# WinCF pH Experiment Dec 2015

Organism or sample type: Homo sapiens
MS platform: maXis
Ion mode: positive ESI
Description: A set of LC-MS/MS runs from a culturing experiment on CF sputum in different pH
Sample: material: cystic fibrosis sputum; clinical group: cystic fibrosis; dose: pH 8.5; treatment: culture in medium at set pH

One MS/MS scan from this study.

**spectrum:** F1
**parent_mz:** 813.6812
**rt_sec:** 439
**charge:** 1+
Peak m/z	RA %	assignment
184.0717	100	C5H15NO4P+
185.0735	17
551.5076	10
149.1304	6
632.6224	6
810.5825	6
124.9993	5	C2H6O4P+
208.0020	5
184.1044	5
270.3178	5
603.5445	5
305.1519	5
358.7632	5
535.4468	5
756.5661	5
488.3021	4
751.4850	4
294.2328	4
475.3990	4
519.8802	4
811.5922	4
668.3582	4
104.1047	4
239.2333	4
286.3043	4
530.5316	4
629.5561	4
276.2098	4
END
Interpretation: Level 3: SM 42:2;O2 | C47H93N2O6P | [M+H]+.
